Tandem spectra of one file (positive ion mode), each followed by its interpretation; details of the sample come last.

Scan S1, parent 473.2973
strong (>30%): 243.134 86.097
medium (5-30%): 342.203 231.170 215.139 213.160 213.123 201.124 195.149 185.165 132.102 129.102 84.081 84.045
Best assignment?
C22H41N4O7+; most likely C22H40N4O7 as [M+H]+. No structure assigned. Confidence 0.94. Retention 280 s.

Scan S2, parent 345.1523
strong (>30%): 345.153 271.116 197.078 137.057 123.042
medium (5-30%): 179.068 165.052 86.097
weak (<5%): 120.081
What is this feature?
Unknown. Retention 282 s.

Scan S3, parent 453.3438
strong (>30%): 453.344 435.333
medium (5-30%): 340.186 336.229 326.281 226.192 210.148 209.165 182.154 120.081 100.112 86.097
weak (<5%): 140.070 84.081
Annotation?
Composition C24H45N4O4+; not identified further. Class: Lactams. Confidence 1.00. Retention 283 s.

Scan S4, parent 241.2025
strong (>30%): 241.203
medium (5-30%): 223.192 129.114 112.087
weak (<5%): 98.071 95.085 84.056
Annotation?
C12H25N4O+; most likely C12H24N4O as [M+H]+. No structure assigned. Confidence 0.78. Retention 283 s.

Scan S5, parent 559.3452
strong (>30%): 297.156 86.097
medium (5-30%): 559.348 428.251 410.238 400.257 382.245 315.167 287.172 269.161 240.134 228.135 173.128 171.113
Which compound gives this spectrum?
C25H47N6O8+; most likely C25H46N6O8 as [M+H]+. No structure assigned. Class: Carboxylic acids and derivatives. Confidence 0.97. Retention 285 s.

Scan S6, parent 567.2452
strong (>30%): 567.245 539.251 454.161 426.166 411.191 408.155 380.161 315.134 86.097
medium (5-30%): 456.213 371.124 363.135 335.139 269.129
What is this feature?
C29H35N4O8+; most likely C29H34N4O8 as [M+H]+. No structure assigned. Class: Carboxylic acids and derivatives. Confidence 0.97. Retention 285 s.

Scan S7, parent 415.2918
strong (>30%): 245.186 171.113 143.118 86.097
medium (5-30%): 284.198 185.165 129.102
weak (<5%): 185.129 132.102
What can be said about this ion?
C20H39N4O5+; most likely C20H38N4O5 as [M+H]+. No structure assigned. Confidence 0.97. Retention 287 s.

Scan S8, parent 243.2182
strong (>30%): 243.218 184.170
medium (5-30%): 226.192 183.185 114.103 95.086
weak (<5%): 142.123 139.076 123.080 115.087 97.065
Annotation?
C12H27N4O+; most likely C12H26N4O as [M+H]+. No structure assigned. Confidence 0.98. Retention 289 s.

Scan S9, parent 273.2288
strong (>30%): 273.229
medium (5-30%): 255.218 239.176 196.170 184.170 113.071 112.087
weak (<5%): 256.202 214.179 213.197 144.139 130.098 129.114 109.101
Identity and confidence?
Composition C13H29N4O2+; not identified further. Confidence 0.99. Retention 289 s.

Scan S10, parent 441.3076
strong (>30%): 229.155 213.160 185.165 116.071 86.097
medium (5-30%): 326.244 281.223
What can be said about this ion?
C22H41N4O5+; most likely C22H40N4O5 as [M+H]+. No structure assigned. Confidence 0.99. Retention 291 s.

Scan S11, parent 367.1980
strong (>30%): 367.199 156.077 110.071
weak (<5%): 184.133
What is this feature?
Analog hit: FA 8:1 amide of histidine | [M+H]+ | delta +87.0320 | +C3H5NO2. That gives C17H26N4O5 ([M+H]+). The link is tentative. Retention 291 s.

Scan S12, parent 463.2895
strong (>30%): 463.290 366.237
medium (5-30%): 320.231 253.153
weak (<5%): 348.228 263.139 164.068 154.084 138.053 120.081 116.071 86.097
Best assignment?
C22H40N4NaO5+; most likely C22H40N4O5 as [M+Na]+. No structure assigned. Confidence 1.00. Retention 292 s.

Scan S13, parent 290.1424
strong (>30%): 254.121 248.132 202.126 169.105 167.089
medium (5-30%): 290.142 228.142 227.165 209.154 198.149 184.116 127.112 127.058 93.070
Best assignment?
C13H24NO4S+; most likely C13H23NO4S as [M+H]+. No structure assigned. Class: Carboxylic acids and derivatives. Confidence 0.82. Retention 292 s.

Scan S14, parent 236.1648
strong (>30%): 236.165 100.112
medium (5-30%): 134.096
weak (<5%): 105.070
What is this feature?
Composition C14H22NO2+; not identified further. May be an in-source fragment. Confidence 0.97. Retention 293 s.

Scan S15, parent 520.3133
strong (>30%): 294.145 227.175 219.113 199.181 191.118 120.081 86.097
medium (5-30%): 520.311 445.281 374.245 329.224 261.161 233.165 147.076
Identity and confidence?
C26H42N5O6+; most likely C26H41N5O6 as [M+H]+. No structure assigned. Class: Polypeptides. Confidence 0.99. Retention 294 s.

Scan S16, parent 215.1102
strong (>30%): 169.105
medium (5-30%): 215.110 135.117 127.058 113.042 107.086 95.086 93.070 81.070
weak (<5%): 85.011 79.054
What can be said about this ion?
Composition C11H19O2S+; not identified further. Confidence 0.99. Retention 298 s.

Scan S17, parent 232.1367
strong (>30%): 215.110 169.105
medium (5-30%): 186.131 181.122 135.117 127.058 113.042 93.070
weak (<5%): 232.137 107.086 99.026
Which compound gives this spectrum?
Composition C11H22NO2S+; not identified further. Class: Carboxylic acids and derivatives. Confidence 0.99. Retention 303 s.

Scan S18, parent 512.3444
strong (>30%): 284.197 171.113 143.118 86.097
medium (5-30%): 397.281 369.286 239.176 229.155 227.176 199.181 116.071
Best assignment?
C25H46N5O6+; most likely C25H45N5O6 as [M+H]+. No structure assigned. Confidence 0.96. Retention 304 s.

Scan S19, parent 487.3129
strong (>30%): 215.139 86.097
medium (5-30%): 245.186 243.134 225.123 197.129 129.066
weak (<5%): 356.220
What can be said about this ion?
C23H43N4O7+; most likely C23H42N4O7 as [M+H]+. No structure assigned. Confidence 0.97. Retention 305 s.

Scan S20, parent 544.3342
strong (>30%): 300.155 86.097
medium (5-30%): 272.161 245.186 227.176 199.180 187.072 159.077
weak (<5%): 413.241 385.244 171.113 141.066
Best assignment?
C25H46N5O8+; most likely C25H45N5O8 as [M+H]+. No structure assigned. Class: Carboxylic acids and derivatives. Confidence 0.99. Retention 305 s.

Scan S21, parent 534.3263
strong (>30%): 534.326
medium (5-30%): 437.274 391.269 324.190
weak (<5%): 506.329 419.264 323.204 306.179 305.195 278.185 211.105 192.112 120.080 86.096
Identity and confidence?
C25H45N5NaO6+; most likely C25H45N5O6 as [M+Na]+. No structure assigned. Confidence 0.99. Retention 306 s.

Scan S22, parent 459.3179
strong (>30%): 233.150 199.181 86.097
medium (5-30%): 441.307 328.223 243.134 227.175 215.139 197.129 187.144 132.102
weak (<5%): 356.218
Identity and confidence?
C22H43N4O6+; most likely C22H42N4O6 as [M+H]+. No structure assigned. Class: Polypeptides. Confidence 0.97. Retention 306 s.

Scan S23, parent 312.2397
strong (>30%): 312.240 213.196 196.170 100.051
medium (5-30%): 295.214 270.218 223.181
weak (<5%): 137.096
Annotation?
Formula C15H29N5O2 ([M+H]+), rings plus double bonds: 4. No structure assigned. Retention 310 s.

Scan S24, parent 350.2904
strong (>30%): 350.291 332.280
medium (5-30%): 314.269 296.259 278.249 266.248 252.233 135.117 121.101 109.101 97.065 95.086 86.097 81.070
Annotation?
C18H40NO5+; most likely C18H39NO5 as [M+H]+. No structure assigned. Confidence 0.96. Retention 313 s.

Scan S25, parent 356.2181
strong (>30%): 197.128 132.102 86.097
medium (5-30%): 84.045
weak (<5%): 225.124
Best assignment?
Composition C17H30N3O5+; not identified further. Confidence 1.00. Retention 322 s.

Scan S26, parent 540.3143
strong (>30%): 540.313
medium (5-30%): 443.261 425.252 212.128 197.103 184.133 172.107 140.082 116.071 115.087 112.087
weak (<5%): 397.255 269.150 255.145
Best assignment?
C24H42N7O7+; most likely C24H41N7O7 as [M+H]+. No structure assigned. Confidence 0.96. Retention 324 s.

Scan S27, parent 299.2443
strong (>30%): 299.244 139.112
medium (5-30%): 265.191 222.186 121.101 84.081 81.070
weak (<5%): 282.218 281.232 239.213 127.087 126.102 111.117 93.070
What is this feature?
Formula only (level 4): C15H30N4O2, [M+H]+. Retention 326 s.

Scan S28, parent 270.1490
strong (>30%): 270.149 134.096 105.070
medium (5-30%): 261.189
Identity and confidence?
C17H20NO2+; most likely C17H19NO2 as [M+H]+. No structure assigned. Confidence 0.97. Retention 326 s.
Structure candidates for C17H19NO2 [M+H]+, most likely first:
  4-[2-(3-phenylprop-2-enylamino)ethyl]benzene-1,2-diol, Oc1ccc(CCNCC=Cc2ccccc2)cc1O: 0.26
  3-phenyl-2-(2-phenylethylamino)propanoic acid, O=C(O)C(Cc1ccccc1)NCCc1ccccc1: 0.08
  2-phenyl-3-(2-phenylethylamino)propanoic acid, O=C(O)C(CNCCc1ccccc1)c1ccccc1: 0.07
  not listed: 0.59

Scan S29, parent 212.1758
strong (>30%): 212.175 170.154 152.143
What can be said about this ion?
Composition C11H22N3O+; not identified further. Confidence 0.98. Retention 327 s.

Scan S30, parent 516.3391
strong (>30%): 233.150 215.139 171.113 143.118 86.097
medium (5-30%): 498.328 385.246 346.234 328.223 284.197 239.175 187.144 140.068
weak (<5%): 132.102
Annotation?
C24H46N5O7+; most likely C24H45N5O7 as [M+H]+. No structure assigned. Class: Carboxylic acids and derivatives. Confidence 0.98. Retention 333 s.

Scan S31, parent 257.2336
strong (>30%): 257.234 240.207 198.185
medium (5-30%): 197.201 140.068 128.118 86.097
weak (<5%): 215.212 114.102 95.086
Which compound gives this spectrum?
C13H29N4O+; most likely C13H28N4O as [M+H]+. No structure assigned. Class: Fatty Acyls. Confidence 0.93. Retention 335 s.

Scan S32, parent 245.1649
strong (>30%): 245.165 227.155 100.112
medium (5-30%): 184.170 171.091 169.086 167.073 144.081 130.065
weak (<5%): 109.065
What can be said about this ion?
C15H21N2O+; most likely C15H20N2O as [M+H]+. No structure assigned. Confidence 0.98. Retention 338 s.
Structure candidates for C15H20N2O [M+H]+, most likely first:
  1-(1H-indol-3-yl)-2-(3-methylbutylamino)ethanone, CC(C)CCNCC(=O)c1c[nH]c2ccccc12: 0.50
  1-(1H-indol-3-yl)-2-(pentylamino)ethanone, CCCCCNCC(=O)c1c[nH]c2ccccc12: 0.19
  not listed: 0.31

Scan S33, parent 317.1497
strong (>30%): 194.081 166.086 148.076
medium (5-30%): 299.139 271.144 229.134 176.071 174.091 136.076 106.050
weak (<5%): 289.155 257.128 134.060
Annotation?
C17H21N2O4+; most likely C17H20N2O4 as [M+H]+. No structure assigned. Confidence 0.85. Retention 353 s.
Structure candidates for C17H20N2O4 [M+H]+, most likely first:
  Cc1c(C=O)[nH]c(Cc2[nH]c(C=O)c(C)c2CCC(=O)O)c1C (in silico): 0.13
  Cc1c(C=O)[nH]c(Cc2[nH]c(C=O)c(CCC(=O)O)c2C)c1C (in silico): 0.03
  not listed: 0.84

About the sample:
Species named by the depositors: Coral
MS platform: Q Exactive
Project: Coral Organelles
